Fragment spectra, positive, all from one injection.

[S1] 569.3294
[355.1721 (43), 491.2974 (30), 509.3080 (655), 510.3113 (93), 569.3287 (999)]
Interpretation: Likely formula C28H50O10 ([M+Na]+, ion C28H50NaO10+). Observed at 5.0 min.
Fragment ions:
m/z 355.1721 C16H28NaO7+
m/z 491.2974 C26H44NaO7+ (loss of C2H6O3)
m/z 509.3080 C26H46NaO8+ (loss of C2H4O2)
m/z 569.3287 precursor
Ranked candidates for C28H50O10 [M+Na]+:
Cosmosporaside H, CC(=O)OC(CC(O)C(C)(O)CCC=C(C)C)C(C)=CCOC(C(O)CO)C(O)C(CO)OCC=C(C)C: 0.18
other: 0.82

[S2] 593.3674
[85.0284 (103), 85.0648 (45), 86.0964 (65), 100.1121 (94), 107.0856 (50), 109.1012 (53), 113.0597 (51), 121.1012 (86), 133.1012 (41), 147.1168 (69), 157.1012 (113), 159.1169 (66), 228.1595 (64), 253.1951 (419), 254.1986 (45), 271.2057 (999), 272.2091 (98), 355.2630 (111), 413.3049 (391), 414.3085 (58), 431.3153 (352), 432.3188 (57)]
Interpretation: Likely formula C33H52O9 ([M+H]+, ion C33H53O9+). Class: Steroids and steroid derivatives. Observed at 5.2 min.
Fragment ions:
m/z 85.0284 C4H5O2+
m/z 85.0648 C5H9O+
m/z 107.0856 C8H11+
m/z 109.1012 C8H13+
m/z 113.0597 C6H9O2+
m/z 121.1012 C9H13+
m/z 133.1012 C10H13+
m/z 147.1168 C11H15+
m/z 157.1012 C12H13+
m/z 159.1169 C12H15+
m/z 253.1951 C19H25+
m/z 271.2057 C19H27O+
m/z 355.2630 C24H35O2+
m/z 413.3049 C27H41O3+
m/z 431.3153 C27H43O4+

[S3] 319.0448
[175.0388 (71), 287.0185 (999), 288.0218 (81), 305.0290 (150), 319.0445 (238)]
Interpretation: Composition C15H11O8+; not identified further. Observed at 4.9 min.
Fragment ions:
m/z 175.0388 C10H7O3+
m/z 305.0290 C14H9O8+ (loss of CH2)
m/z 319.0445 precursor

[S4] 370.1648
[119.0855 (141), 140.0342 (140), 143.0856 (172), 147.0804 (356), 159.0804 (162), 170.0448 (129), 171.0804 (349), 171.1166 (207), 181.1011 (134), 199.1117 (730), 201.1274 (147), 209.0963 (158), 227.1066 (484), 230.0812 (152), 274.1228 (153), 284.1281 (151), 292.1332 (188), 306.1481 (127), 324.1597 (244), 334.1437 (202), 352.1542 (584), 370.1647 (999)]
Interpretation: Composition C21H24NO5+; not identified further. Observed at 4.9 min.
Fragment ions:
m/z 119.0855 C9H11+
m/z 140.0342 C6H6NO3+
m/z 143.0856 C11H11+
m/z 147.0804 C10H11O+
m/z 159.0804 C11H11O+
m/z 170.0448 C7H8NO4+
m/z 171.0804 C12H11O+
m/z 171.1166 C13H15+
m/z 181.1011 C14H13+
m/z 199.1117 C14H15O+
m/z 201.1274 C14H17O+
m/z 209.0963 C15H13O+
m/z 227.1066 C15H15O2+
m/z 230.0812 C13H12NO3+
m/z 274.1228 C19H16NO+ (loss of C2H8O4)
m/z 284.1281 C17H18NO3+ (loss of C4H6O2)
m/z 292.1332 C19H18NO2+ (loss of C2H6O3)
m/z 306.1481 C20H20NO2+ (loss of CH2O2 + H2O)
m/z 324.1597 C20H22NO3+ (loss of CH2O2)
m/z 334.1437 C21H20NO3+ (loss of 2 H2O)
m/z 352.1542 C21H22NO4+ (loss of H2O)
m/z 370.1647 precursor

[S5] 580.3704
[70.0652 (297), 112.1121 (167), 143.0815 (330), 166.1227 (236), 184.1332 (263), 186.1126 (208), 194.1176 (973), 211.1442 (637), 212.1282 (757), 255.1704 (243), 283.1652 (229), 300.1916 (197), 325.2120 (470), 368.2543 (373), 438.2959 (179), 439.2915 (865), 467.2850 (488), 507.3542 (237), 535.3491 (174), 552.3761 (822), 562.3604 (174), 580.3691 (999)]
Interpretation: Likely formula C29H49N5O7 ([M+H]+, ion C29H50N5O7+). Observed at 5.1 min.
Fragment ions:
m/z 70.0652 C4H8N+
m/z 112.1121 C7H14N+
m/z 143.0815 C6H11N2O2+
m/z 166.1227 C10H16NO+
m/z 184.1332 C10H18NO2+
m/z 186.1126 C9H16NO3+
m/z 194.1176 C11H16NO2+
m/z 211.1442 C11H19N2O2+
m/z 212.1282 C11H18NO3+
m/z 255.1704 C13H23N2O3+
m/z 283.1652 C14H23N2O4+
m/z 300.1916 C14H26N3O4+
m/z 325.2120 C17H29N2O4+
m/z 368.2543 C19H34N3O4+
m/z 438.2959 C23H40N3O5+
m/z 439.2915 C22H39N4O5+
m/z 467.2850 C23H39N4O6+
m/z 507.3542 C27H47N4O5+ (loss of C2H3NO2)
m/z 535.3491 C28H47N4O6+ (loss of CH3NO)
m/z 552.3761 C28H50N5O6+ (loss of CO)
m/z 562.3604 C29H48N5O6+ (loss of H2O)
m/z 580.3691 precursor

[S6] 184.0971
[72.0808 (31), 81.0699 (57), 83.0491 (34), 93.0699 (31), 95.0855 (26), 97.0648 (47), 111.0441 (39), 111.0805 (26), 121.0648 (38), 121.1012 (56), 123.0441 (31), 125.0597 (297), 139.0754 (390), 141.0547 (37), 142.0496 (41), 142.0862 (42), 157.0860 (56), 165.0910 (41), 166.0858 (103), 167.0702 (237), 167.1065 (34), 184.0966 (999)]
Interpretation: Likely formula C9H13NO3 ([M+H]+, ion C9H14NO3+). Observed at 5.2 min.
Fragment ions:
m/z 72.0808 C4H10N+
m/z 81.0699 C6H9+
m/z 83.0491 C5H7O+
m/z 93.0699 C7H9+ (loss of C2H5NO3)
m/z 95.0855 C7H11+ (loss of C2H3NO3)
m/z 97.0648 C6H9O+ (loss of C3H5NO2)
m/z 111.0441 C6H7O2+ (loss of C3H7NO)
m/z 111.0805 C7H11O+ (loss of C2H3NO2)
m/z 121.0648 C8H9O+ (loss of CH5NO2)
m/z 123.0441 C7H7O2+ (loss of C2H7NO)
m/z 125.0597 C7H9O2+ (loss of C2H5NO)
m/z 139.0754 C8H11O2+ (loss of CH3NO)
m/z 141.0547 C7H9O3+ (loss of C2H5N)
m/z 142.0496 C6H8NO3+ (loss of C3H6)
m/z 142.0862 C7H12NO2+ (loss of C2H2O)
m/z 157.0860 C8H13O3+ (loss of HCN)
m/z 166.0858 C9H12NO2+ (loss of H2O)
m/z 167.0702 C9H11O3+ (loss of NH3)
m/z 184.0966 precursor
Ranked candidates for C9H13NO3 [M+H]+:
3-Aipta, CC(=O)C1=C(O)C(C(C)C)NC1=O: 0.20
other: 0.80

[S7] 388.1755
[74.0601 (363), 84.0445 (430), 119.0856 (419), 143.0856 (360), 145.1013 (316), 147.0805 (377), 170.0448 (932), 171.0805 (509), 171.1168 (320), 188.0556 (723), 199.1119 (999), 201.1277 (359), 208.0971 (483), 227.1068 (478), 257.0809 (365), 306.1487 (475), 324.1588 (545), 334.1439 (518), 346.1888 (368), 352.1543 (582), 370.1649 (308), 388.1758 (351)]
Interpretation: Likely formula C21H25NO6 ([M+H]+, ion C21H26NO6+). Observed at 5.1 min.
Fragment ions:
m/z 74.0601 C3H8NO+
m/z 84.0445 C4H6NO+
m/z 119.0856 C9H11+
m/z 143.0856 C11H11+
m/z 145.1013 C11H13+
m/z 147.0805 C10H11O+
m/z 170.0448 C7H8NO4+
m/z 171.0805 C12H11O+
m/z 171.1168 C13H15+
m/z 188.0556 C7H10NO5+
m/z 199.1119 C14H15O+
m/z 201.1277 C14H17O+
m/z 208.0971 C11H14NO3+
m/z 227.1068 C15H15O2+
m/z 257.0809 C15H13O4+
m/z 306.1487 C20H20NO2+ (loss of CH6O4)
m/z 324.1588 C20H22NO3+ (loss of CH2O2 + H2O)
m/z 334.1439 C21H20NO3+ (loss of 3 H2O)
m/z 352.1543 C21H22NO4+ (loss of 2 H2O)
m/z 370.1649 C21H24NO5+ (loss of H2O)
m/z 388.1758 precursor

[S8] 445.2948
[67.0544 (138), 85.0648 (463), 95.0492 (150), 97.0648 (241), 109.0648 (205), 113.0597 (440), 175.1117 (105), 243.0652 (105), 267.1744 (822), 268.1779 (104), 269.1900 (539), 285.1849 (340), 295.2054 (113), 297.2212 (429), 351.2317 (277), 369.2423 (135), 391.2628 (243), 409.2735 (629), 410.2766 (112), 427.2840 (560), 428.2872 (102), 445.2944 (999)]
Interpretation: Composition C27H41O5+; not identified further. Observed at 5.2 min.
Fragment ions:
m/z 67.0544 C5H7+
m/z 85.0648 C5H9O+
m/z 95.0492 C6H7O+
m/z 97.0648 C6H9O+
m/z 109.0648 C7H9O+
m/z 113.0597 C6H9O2+
m/z 175.1117 C12H15O+
m/z 243.0652 C14H11O4+
m/z 267.1744 C19H23O+
m/z 269.1900 C19H25O+
m/z 285.1849 C19H25O2+
m/z 295.2054 C21H27O+
m/z 297.2212 C21H29O+
m/z 351.2317 C24H31O2+ (loss of C3H10O3)
m/z 369.2423 C24H33O3+ (loss of C3H8O2)
m/z 391.2628 C27H35O2+ (loss of 3 H2O)
m/z 409.2735 C27H37O3+ (loss of 2 H2O)
m/z 427.2840 C27H39O4+ (loss of H2O)
m/z 445.2944 precursor

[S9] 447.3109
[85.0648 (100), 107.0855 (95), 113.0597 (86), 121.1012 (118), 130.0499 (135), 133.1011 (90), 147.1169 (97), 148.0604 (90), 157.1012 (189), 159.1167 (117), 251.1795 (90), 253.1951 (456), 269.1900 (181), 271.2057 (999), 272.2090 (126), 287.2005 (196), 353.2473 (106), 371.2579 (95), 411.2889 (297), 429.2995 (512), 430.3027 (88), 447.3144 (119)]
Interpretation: Composition C27H43O5+; not identified further. Observed at 5.1 min.
Fragment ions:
m/z 85.0648 C5H9O+
m/z 107.0855 C8H11+
m/z 113.0597 C6H9O2+
m/z 121.1012 C9H13+
m/z 133.1011 C10H13+
m/z 147.1169 C11H15+
m/z 157.1012 C12H13+
m/z 159.1167 C12H15+
m/z 253.1951 C19H25+
m/z 269.1900 C19H25O+
m/z 271.2057 C19H27O+
m/z 287.2005 C19H27O2+
m/z 353.2473 C24H33O2+ (loss of C3H10O3)
m/z 371.2579 C24H35O3+ (loss of C3H8O2)
m/z 411.2889 C27H39O3+ (loss of 2 H2O)
m/z 429.2995 C27H41O4+ (loss of H2O)
m/z 447.3144 precursor

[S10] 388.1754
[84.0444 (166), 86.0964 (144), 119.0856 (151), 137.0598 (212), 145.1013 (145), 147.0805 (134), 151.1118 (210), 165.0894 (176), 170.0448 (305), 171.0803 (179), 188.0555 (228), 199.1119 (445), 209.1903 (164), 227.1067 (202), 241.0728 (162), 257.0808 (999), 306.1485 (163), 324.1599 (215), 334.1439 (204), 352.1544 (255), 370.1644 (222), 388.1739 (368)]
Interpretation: Ion formula probably C21H26NO6+. Observed at 4.9 min.
Fragment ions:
m/z 84.0444 C4H6NO+
m/z 86.0964 C5H12N+
m/z 119.0856 C9H11+
m/z 137.0598 C8H9O2+
m/z 145.1013 C11H13+
m/z 147.0805 C10H11O+
m/z 151.1118 C10H15O+
m/z 170.0448 C7H8NO4+
m/z 171.0803 C12H11O+
m/z 188.0555 C7H10NO5+
m/z 199.1119 C14H15O+
m/z 227.1067 C15H15O2+
m/z 241.0728 C14H11NO3+•
m/z 257.0808 C15H13O4+
m/z 306.1485 C20H20NO2+ (loss of CH6O4)
m/z 324.1599 C20H22NO3+ (loss of CH2O2 + H2O)
m/z 334.1439 C21H20NO3+ (loss of 3 H2O)
m/z 352.1544 C21H22NO4+ (loss of 2 H2O)
m/z 370.1644 C21H24NO5+ (loss of H2O)
m/z 388.1739 precursor

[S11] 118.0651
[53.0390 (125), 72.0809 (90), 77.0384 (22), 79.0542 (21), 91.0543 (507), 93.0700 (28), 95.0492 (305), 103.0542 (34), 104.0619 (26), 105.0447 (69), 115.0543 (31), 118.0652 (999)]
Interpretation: Composition C8H8N+; not identified further. Observed at 5.0 min.
Fragment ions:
m/z 53.0390 C4H5+ (loss of C4H3N)
m/z 77.0384 C6H5+ (loss of C2H3N)
m/z 79.0542 C6H7+ (loss of C2HN)
m/z 91.0543 C7H7+ (loss of HCN)
m/z 118.0652 precursor

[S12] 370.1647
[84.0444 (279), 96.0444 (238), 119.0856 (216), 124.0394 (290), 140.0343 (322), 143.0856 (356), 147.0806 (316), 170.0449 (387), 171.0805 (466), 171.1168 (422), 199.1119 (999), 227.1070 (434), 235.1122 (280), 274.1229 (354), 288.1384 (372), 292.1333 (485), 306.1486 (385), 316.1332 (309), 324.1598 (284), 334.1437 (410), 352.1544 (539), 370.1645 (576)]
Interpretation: Composition C21H24NO5+; not identified further. May be an in-source fragment of S7. Observed at 5.1 min.
Fragment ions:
m/z 84.0444 C4H6NO+
m/z 96.0444 C5H6NO+
m/z 119.0856 C9H11+
m/z 124.0394 C6H6NO2+
m/z 140.0343 C6H6NO3+
m/z 143.0856 C11H11+
m/z 147.0806 C10H11O+
m/z 170.0449 C7H8NO4+
m/z 171.0805 C12H11O+
m/z 171.1168 C13H15+
m/z 199.1119 C14H15O+
m/z 227.1070 C15H15O2+
m/z 235.1122 C17H15O+
m/z 274.1229 C19H16NO+ (loss of C2H8O4)
m/z 288.1384 C20H18NO+ (loss of CH6O4)
m/z 292.1333 C19H18NO2+ (loss of C2H6O3)
m/z 306.1486 C20H20NO2+ (loss of CH2O2 + H2O)
m/z 316.1332 C21H18NO2+ (loss of 3 H2O)
m/z 324.1598 C20H22NO3+ (loss of CH2O2)
m/z 334.1437 C21H20NO3+ (loss of 2 H2O)
m/z 352.1544 C21H22NO4+ (loss of H2O)
m/z 370.1645 precursor

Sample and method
Species: Alternaria
MS platform: Q Exactive
Study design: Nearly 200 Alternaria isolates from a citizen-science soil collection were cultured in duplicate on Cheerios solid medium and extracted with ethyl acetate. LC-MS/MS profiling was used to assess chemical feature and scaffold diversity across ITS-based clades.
Extract: ethyl acetate
Method: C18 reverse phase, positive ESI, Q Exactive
Material: fungal culture extract
Time: 3 weeks
Title: Chemical and Genetic Fungal Diversity
